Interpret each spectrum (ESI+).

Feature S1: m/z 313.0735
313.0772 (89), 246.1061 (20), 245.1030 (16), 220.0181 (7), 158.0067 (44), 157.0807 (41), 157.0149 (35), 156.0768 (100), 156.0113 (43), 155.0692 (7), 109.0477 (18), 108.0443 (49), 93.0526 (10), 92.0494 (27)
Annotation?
No annotation. Elutes at 2.6 min.

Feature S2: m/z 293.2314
251.0230 (26), 239.2006 (82, C15H27O2+), 221.1901 (41, C15H25O+), 169.1587 (33), 127.1119 (27, C8H15O+), 109.1012 (42, C8H13+), 97.0648 (100, C6H9O+), 95.0855 (73, C7H11+), 83.0492 (61, C5H7O+), 81.0700 (71, C6H9+), 73.0286 (35, C3H5O2+), 71.0494 (42, C4H7O+), 67.0545 (37, C5H7+), 57.0703 (43, C4H9+)
What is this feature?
Ion C15H33O5+, likely [M+H]+ of C15H32O5; structure open. Class: Fatty Acyls. Elutes at 2.6 min.

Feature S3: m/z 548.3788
548.3799 (4, precursor), 530.3686 (11, C28H52NO8+), 512.3578 (23, C28H50NO7+), 494.3476 (8, C28H48NO6+), 430.2802 (6, C22H40NO7+), 390.2488 (22, C19H36NO7+), 372.2380 (6, C19H34NO6+), 237.1527 (5), 236.1493 (100, C10H22NO5+), 144.1019 (9, C7H14NO2+), 58.0656 (7, C3H8N+)
Best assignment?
Ion C28H54NO9+, likely [M+H]+ of C28H53NO9; structure open. Elutes at 2.7 min.

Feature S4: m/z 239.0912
239.0913 (29, precursor), 207.0652 (39, C11H11O4+), 180.0739 (6), 179.0702 (100, C10H11O3+), 137.0597 (11, C8H9O2+), 133.0859 (13), 89.0597 (39, C4H9O2+)
Annotation?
Ion C12H15O5+, likely [M+H]+ of C12H14O5; structure open. Elutes at 2.7 min.

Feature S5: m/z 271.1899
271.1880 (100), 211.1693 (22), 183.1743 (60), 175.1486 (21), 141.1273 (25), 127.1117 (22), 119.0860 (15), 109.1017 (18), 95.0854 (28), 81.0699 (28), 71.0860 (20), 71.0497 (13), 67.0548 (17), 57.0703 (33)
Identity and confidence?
No annotation. Elutes at 2.7 min.

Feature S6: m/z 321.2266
267.1951 (74, C16H27O3+), 249.1847 (100, C16H25O2+), 221.1901 (54, C15H25O+), 203.1795 (25, C15H23+), 189.1636 (25, C14H21+), 155.0703 (21, C8H11O3+), 133.1012 (25, C10H13+), 111.0440 (29, C6H7O2+), 109.1012 (22, C8H13+), 101.0233 (23, C4H5O3+), 95.0855 (43, C7H11+), 81.0700 (42, C6H9+), 67.0545 (20, C5H7+), 57.0703 (22, C4H9+)
Annotation?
Ion C16H33O6+, likely [M+H]+ of C16H32O6; structure open. Elutes at 2.7 min.

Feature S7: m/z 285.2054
267.1949 (59, C16H27O3+), 249.1847 (100, C16H25O2+), 239.2005 (26), 221.1900 (70, C15H25O+), 203.1797 (36, C15H23+), 133.1012 (24, C10H13+), 123.0806 (27, C8H11O+), 111.0442 (33, C6H7O2+), 109.1010 (27, C8H13+), 97.0648 (23, C6H9O+), 95.0854 (52, C7H11+), 83.0491 (23, C5H7O+), 81.0700 (52, C6H9+), 57.0703 (26, C4H9+)
Which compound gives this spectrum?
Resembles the [M+H]+ spectrum of Nephrosteranic acid (CCCCCCCCCCCC1OC(=O)C(C)C1C(=O)O, m/z 299.2217); the precursor differs by -CH2. Ion C16H29O4+, neutral C16H28O4. Treat the relationship as a lead only. Elutes at 2.7 min.

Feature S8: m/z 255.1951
250.9392 (21), 237.1856 (13, C15H25O2+), 237.0394 (27), 232.9278 (26), 204.9340 (18), 183.1748 (16, C12H23O+), 176.9391 (14), 158.9292 (12), 133.0862 (14), 89.0599 (19), 87.0441 (37, C4H7O2+), 84.9600 (17), 81.0337 (100, C5H5O+), 67.0547 (11, C5H7+)
What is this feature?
The ion is C15H27O3+. Elutes at 2.8 min.
Possible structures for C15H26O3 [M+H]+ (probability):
  2-[(1S)-1-(methoxymethoxy)nonyl]furan, CCCCCCCCC(OCOC)c1ccco1 (0.04)
  CC(C)=CCCC(=CCCC1(C)OCCO1)CO (0.03)
  3,4-Dihydroxydihydroagarofuran, CC1(C)OC23CC1CCC2(C)CCC(O)C3(C)O (0.03)
  not listed (0.90)

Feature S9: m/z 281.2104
281.2104 (69, precursor), 263.2002 (100, C17H27O2+), 235.2056 (67, C16H27O+), 217.1952 (24), 137.0961 (33, C9H13O+), 133.1012 (36, C10H13+), 119.0856 (51, C9H11+), 111.0440 (28, C6H7O2+), 109.1012 (28, C8H13+), 95.0855 (55, C7H11+), 93.0699 (32, C7H9+), 81.0700 (59, C6H9+), 67.0545 (39, C5H7+), 57.0703 (52, C4H9+)
Which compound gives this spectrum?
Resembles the [M+H-2H2O]+ spectrum of 8-hydroxy-8-(3-octyloxiran-2-yl)octanoic acid (CCCCCCCCC1OC1C(O)CCCCCCC(=O)O, m/z 279.2319); the precursor differs by +O -CH2. That gives C17H29O3+. The scaffold is a hypothesis. Elutes at 2.8 min.

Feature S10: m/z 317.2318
281.2103 (56, C17H29O3+), 263.1996 (100, C17H27O2+), 235.2054 (80, C16H27O+), 217.1955 (57, C16H25+), 137.0962 (34, C9H13O+), 127.1117 (41, C8H15O+), 123.0803 (32, C8H11O+), 119.0854 (47, C9H11+), 109.1010 (36, C8H13+), 95.0856 (64, C7H11+), 93.0699 (62, C7H9+), 81.0700 (53, C6H9+), 67.0544 (34, C5H7+), 57.0703 (69, C4H9+)
What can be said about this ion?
Ion C17H33O5+, likely [M+H]+ of C17H32O5; structure open. Elutes at 2.8 min.

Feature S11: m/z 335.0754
335.0763 (12, precursor), 276.0589 (9), 275.0546 (100, C14H11O6+), 257.0441 (32, C14H9O5+), 229.0496 (7, C13H9O4+), 139.1113 (9), 125.0960 (19), 109.1010 (12), 95.0855 (16), 81.0700 (22, C6H9+), 69.0702 (12, C5H9+), 69.0338 (9, C4H5O+), 67.0545 (10, C5H7+), 57.0703 (14, C4H9+)
Annotation?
Ion C16H15O8+, likely [M+H]+ of C16H14O8; structure open. Elutes at 2.8 min.

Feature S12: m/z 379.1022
347.0754 (26, C17H15O8+), 315.0496 (30, C16H11O7+), 301.0703 (33, C16H13O6+), 287.0547 (51, C15H11O6+), 273.0758 (28, C15H13O5+), 259.0600 (47, C14H11O5+), 231.0653 (31, C13H11O4+), 97.0647 (24, C6H9O+), 95.0854 (36, C7H11+), 95.0490 (27, C6H7O+), 81.0699 (36, C6H9+), 75.0443 (100, C3H7O2+), 67.0545 (25, C5H7+), 57.0703 (25, C4H9+)
What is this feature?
Ion C18H19O9+, likely [M+H]+ of C18H18O9; structure open. Elutes at 2.8 min.

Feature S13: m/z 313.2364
277.2157 (87, C18H29O2+), 231.2107 (100, C17H27+), 141.1273 (51), 133.1012 (57, C10H13+), 127.1117 (38), 119.0855 (65, C9H11+), 107.0855 (68, C8H11+), 95.0855 (59, C7H11+), 93.0699 (77, C7H9+), 91.0542 (43, C7H7+), 81.0700 (66, C6H9+), 71.0858 (41, C5H11+), 67.0546 (45, C5H7+), 57.0703 (94, C4H9+)
What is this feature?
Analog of Nephromopsic acid (CCCCCCCCCCCCCC1OC(=O)C(C)C1C(=O)O); mass difference -14.0157, -CH2. That gives C18H32O4 ([M+H]+). Treat the relationship as a lead only. Elutes at 2.9 min.

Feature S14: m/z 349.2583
295.2258 (33, C18H31O3+), 277.2155 (100, C18H29O2+), 231.2106 (86, C17H27+), 193.1585 (33), 141.1273 (38, C9H17O+), 133.1011 (50, C10H13+), 119.0855 (59, C9H11+), 109.1012 (34, C8H13+), 107.0855 (48, C8H11+), 95.0855 (55, C7H11+), 93.0698 (49, C7H9+), 81.0700 (53, C6H9+), 67.0545 (38, C5H7+), 57.0703 (69, C4H9+)
What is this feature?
Ion C18H37O6+, likely [M+H]+ of C18H36O6; structure open. Elutes at 2.9 min.
Possible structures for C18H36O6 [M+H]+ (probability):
  CCCCCCCCC(O)C(O)CC(O)C(O)CCCCC(=O)O (in silico) (0.08)
  9,10,12,13-Tetrahydroxyoctadecanoic acid, CCCCCC(O)C(O)CC(O)C(O)CCCCCCCC(=O)O (0.07)
  not listed (0.85)

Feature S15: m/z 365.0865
347.0760 (41, C17H15O8+), 315.0490 (66, C16H11O7+), 305.0646 (19, C15H13O7+), 303.0854 (11, C16H15O6+), 288.0590 (11), 287.0543 (100, C15H11O6+), 271.0594 (15, C15H11O5+), 269.0440 (21, C15H9O5+), 259.0596 (98, C14H11O5+), 258.0518 (14, C14H10O5+•), 243.0651 (11, C14H11O4+), 241.0493 (25, C14H9O4+), 231.0650 (87, C13H11O4+), 213.0545 (24, C13H9O3+)
What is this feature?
The ion is C17H17O9+. Elutes at 2.9 min.

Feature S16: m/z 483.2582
321.2059 (42, C19H29O4+), 247.1687 (32, C16H23O2+), 229.1587 (97, C16H21O+), 211.1480 (59, C16H19+), 201.1637 (31, C15H21+), 187.1480 (100, C14H19+), 185.1323 (23, C14H17+), 169.1011 (41, C13H13+), 145.1012 (39, C11H13+), 131.0856 (28, C10H11+), 97.0284 (20, C5H5O2+), 95.0856 (19, C7H11+), 91.0389 (23, C3H7O3+), 85.0284 (36, C4H5O2+)
Identity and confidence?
The ion is C25H39O9+. Elutes at 2.9 min.

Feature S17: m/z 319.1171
301.1063 (83, C17H17O5+), 287.0907 (92, C16H15O5+), 286.0826 (17, C16H14O5+•), 273.1115 (68, C16H17O4+), 269.0803 (45, C16H13O4+), 245.0806 (32, C14H13O4+), 241.0858 (24, C15H13O3+), 217.0861 (29, C13H13O3+), 202.0618 (16, C12H10O3+•), 199.0752 (17, C13H11O2+), 189.0910 (17, C12H13O2+), 127.0388 (100, C6H7O3+), 99.0440 (31, C5H7O2+), 67.0181 (18, C4H3O+)
Best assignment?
Ion C17H19O6+, likely [M+H]+ of C17H18O6; structure open. Elutes at 2.9 min.

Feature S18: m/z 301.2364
265.2160 (42, C17H29O2+), 169.1586 (61, C11H21O+), 127.1116 (48, C8H15O+), 123.0804 (45, C8H11O+), 121.1011 (87, C9H13+), 111.0804 (39, C7H11O+), 109.0647 (37, C7H9O+), 95.0854 (83, C7H11+), 93.0698 (37, C7H9+), 85.0648 (40, C5H9O+), 81.0699 (67, C6H9+), 71.0494 (42, C4H7O+), 67.0545 (80, C5H7+), 57.0703 (100, C4H9+)
Which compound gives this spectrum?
Ion C17H33O4+; neutral C17H32O4, RDBE 2; structure open. Elutes at 3.0 min.

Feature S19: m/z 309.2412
309.2403 (52, precursor), 291.2312 (91, C19H31O2+), 143.0704 (48), 133.1013 (59, C10H13+), 109.1012 (50, C8H13+), 107.0855 (49, C8H11+), 105.0698 (45, C8H9+), 95.0855 (78, C7H11+), 93.0701 (56, C7H9+), 81.0700 (100, C6H9+), 79.0544 (47, C6H7+), 69.0702 (56, C5H9+), 67.0545 (62, C5H7+), 57.0703 (74)
What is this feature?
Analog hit: FA 18:2;O3 | [M+H-2H2O]+ | delta +16.0313 | +CH4. That gives C19H33O3+. Treat the relationship as a lead only. Elutes at 3.0 min.

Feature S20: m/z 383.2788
347.2579 (98, C22H35O3+), 329.2471 (67, C22H33O2+), 319.2632 (43, C21H35O2+), 167.1065 (61, C10H15O2+), 153.0909 (51, C9H13O2+), 133.1012 (43, C10H13+), 121.1011 (51, C9H13+), 109.1011 (53, C8H13+), 107.0856 (58, C8H11+), 95.0854 (100, C7H11+), 93.0699 (48, C7H9+), 81.0700 (96, C6H9+), 67.0545 (50, C5H7+), 57.0703 (67, C4H9+)
Identity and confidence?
The ion is C22H39O5+. Elutes at 3.1 min.

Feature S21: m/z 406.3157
353.2684 (100, C21H37O4+), 279.2310 (32, C18H31O2+), 261.2202 (32, C18H29O+), 229.1435 (51), 135.1167 (30, C10H15+), 121.1011 (38, C9H13+), 109.1012 (65, C8H13+), 107.0856 (40, C8H11+), 99.0806 (39, C6H11O+), 95.0855 (86, C7H11+), 83.0858 (30, C6H11+), 81.0699 (91, C6H9+), 71.0857 (46, C5H11+), 67.0545 (61, C5H7+)
Best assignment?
Ion C21H44NO6+, likely [M+NH4]+ of C21H40O6; structure open. Elutes at 3.1 min.

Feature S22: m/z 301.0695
301.0699 (100, precursor), 283.1741 (1), 283.0598 (12, C16H11O5+), 274.0785 (1), 273.0752 (20, C15H13O5+), 259.0601 (2, C14H11O5+), 255.0648 (11, C15H11O4+), 241.1069 (2), 237.0540 (1, C15H9O3+), 227.0704 (3, C14H11O3+), 195.0653 (5), 157.0496 (4), 133.0858 (2), 89.0598 (4)
Identity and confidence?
The ion is C16H13O6+. Elutes at 3.1 min.

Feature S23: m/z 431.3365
377.3056 (49, C24H41O3+), 359.2955 (100, C24H39O2+), 147.1170 (52, C11H15+), 133.1012 (60, C10H13+), 121.1012 (62, C9H13+), 119.0855 (69, C9H11+), 109.1013 (52, C8H13+), 107.0857 (48, C8H11+), 95.0856 (68, C7H11+), 93.0701 (54, C7H9+), 89.0597 (39), 81.0701 (76, C6H9+), 67.0545 (39, C5H7+), 57.0704 (48, C4H9+)
Which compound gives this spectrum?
Ion C24H47O6+, likely [M+H]+ of C24H46O6; structure open. Elutes at 3.2 min.

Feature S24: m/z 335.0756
335.0759 (33, precursor), 289.0704 (19, C15H13O6+), 276.0582 (7), 275.0547 (100, C14H11O6+), 257.0439 (21, C14H9O5+), 229.0496 (10, C13H9O4+), 97.0650 (6, C6H9O+), 95.0855 (5)
What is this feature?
Ion C16H15O8+, likely [M+H]+ of C16H14O8; structure open. Elutes at 3.2 min.

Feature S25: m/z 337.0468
337.0470 (35, precursor), 302.0776 (73, C16H14O6+•), 301.0700 (59, C16H13O6+), 295.0806 (30), 291.0858 (19), 287.0538 (8, C15H11O6+), 277.0703 (64, C14H13O6+), 273.0754 (29, C15H13O5+), 260.0639 (8), 259.0598 (100, C14H11O5+), 249.0755 (13, C13H13O5+), 241.0493 (10, C14H9O4+), 235.0601 (32, C12H11O5+), 233.0808 (29, C13H13O4+)
Identity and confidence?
Ion C16H14ClO6+, likely [M+H]+ of C16H13ClO6; structure open. Elutes at 3.2 min.

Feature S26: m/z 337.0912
337.0921 (29, precursor), 302.0776 (46, C16H14O6+•), 301.0700 (36, C16H13O6+), 295.0806 (22, C14H15O7+), 291.0854 (22, C15H15O6+), 287.0551 (6, C15H11O6+), 277.0702 (63, C14H13O6+), 273.0755 (17, C15H13O5+), 260.0637 (9), 259.0598 (100, C14H11O5+), 249.0753 (11, C13H13O5+), 241.0492 (10, C14H9O4+), 235.0602 (25, C12H11O5+), 233.0808 (24, C13H13O4+)
Annotation?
The ion is C16H17O8+. Elutes at 3.2 min.

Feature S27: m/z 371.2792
353.2685 (86, C21H37O4+), 311.0307 (53), 279.2313 (69, C18H31O2+), 261.2212 (42, C18H29O+), 163.1482 (40, C12H19+), 147.1168 (55, C11H15+), 109.1011 (56, C8H13+), 107.0855 (42, C8H11+), 99.0805 (92, C6H11O+), 95.0855 (94, C7H11+), 89.0598 (60), 81.0700 (100, C6H9+), 71.0858 (97, C5H11+), 67.0546 (60, C5H7+)
Best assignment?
The ion is C21H39O5+. Elutes at 3.2 min.

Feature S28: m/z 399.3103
335.2941 (100, C22H39O2+), 135.1169 (20, C10H15+), 133.1012 (20, C10H13+), 127.1117 (20), 123.1170 (20, C9H15+), 121.1013 (35, C9H13+), 109.1013 (35, C8H13+), 107.0854 (20, C8H11+), 95.0855 (60, C7H11+), 93.0699 (22, C7H9+), 81.0700 (68, C6H9+), 71.0859 (20), 67.0546 (42, C5H7+), 57.0704 (48)
What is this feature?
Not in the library, but it fragments like a known compound (O=C(O)CCCCCCCCCCC(=O)CCCCC(=O)O) offset by +84.0939 = +C6H12. So [M+H]+ of C23H42O5. The link is tentative. Elutes at 3.3 min.

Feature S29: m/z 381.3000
364.1120 (69), 363.1082 (34), 335.0318 (34), 304.0890 (51), 303.0871 (52), 133.1012 (44, C10H13+), 121.1012 (48, C9H13+), 109.1013 (55, C8H13+), 107.0855 (43, C8H11+), 95.0855 (91, C7H11+), 81.0701 (100, C6H9+), 69.0702 (33, C5H9+), 67.0546 (72, C5H7+), 57.0704 (59, C4H9+)
What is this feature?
The ion is C23H41O4+. Elutes at 3.3 min.

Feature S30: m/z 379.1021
347.0763 (18, C17H15O8+), 333.0964 (15, C17H17O7+), 315.0491 (24, C16H11O7+), 301.0699 (32, C16H13O6+), 287.0544 (37, C15H11O6+), 273.0753 (25, C15H13O5+), 269.0440 (10, C15H9O5+), 259.0597 (37, C14H11O5+), 241.0494 (15, C14H9O4+), 231.0651 (25, C13H11O4+), 217.0496 (8, C12H9O4+), 213.0543 (7, C13H9O3+), 75.0443 (100, C3H7O2+), 61.0288 (8, C2H5O2+)
Best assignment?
The ion is C18H19O9+. Elutes at 3.3 min.

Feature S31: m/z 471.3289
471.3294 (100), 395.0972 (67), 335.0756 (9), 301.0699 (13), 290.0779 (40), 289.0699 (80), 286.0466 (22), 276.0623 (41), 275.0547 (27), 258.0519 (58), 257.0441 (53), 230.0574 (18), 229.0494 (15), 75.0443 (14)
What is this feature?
Unknown. Elutes at 3.3 min.

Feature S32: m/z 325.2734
307.2629 (28), 265.0204 (28), 233.1900 (35), 215.1798 (36), 135.1168 (42, C10H15+), 133.1012 (29, C10H13+), 121.1011 (43, C9H13+), 109.1012 (46, C8H13+), 107.0856 (38, C8H11+), 95.0855 (100, C7H11+), 93.0699 (32, C7H9+), 81.0700 (68, C6H9+), 67.0546 (49, C5H7+), 57.0704 (36, C4H9+)
Identity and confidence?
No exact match. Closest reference: FA 20:3;O2 ([M+H]+ 339.2530), shifted by -13.9793 (+H2 -O). Likely C20H36O3, observed as [M+H]+. Reads as a carbonyl reduced to CH2. The scaffold is a hypothesis. Elutes at 3.3 min.

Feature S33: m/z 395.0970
301.0700 (17, C16H13O6+), 290.0778 (34, C15H14O6+•), 289.0702 (19, C15H13O6+), 286.0465 (27, C15H10O6+•), 276.0623 (64, C14H12O6+•), 275.0547 (22, C14H11O6+), 273.0754 (12, C15H13O5+), 259.0584 (18), 258.0520 (100, C14H10O5+•), 257.0443 (26, C14H9O5+), 231.0644 (13, C13H11O4+), 230.0573 (56, C13H10O4+•), 229.0495 (19, C13H9O4+), 75.0443 (30, C3H7O2+)
Identity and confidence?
Ion C18H19O10+, likely [M+H]+ of C18H18O10; structure open. Elutes at 3.3 min.

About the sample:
Source given for the study: environmental samples
Acquired on: Q Exactive
Preparation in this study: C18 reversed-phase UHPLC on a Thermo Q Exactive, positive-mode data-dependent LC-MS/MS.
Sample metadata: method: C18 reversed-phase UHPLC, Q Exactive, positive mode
Title: EMP 500 Metabolomics
Repository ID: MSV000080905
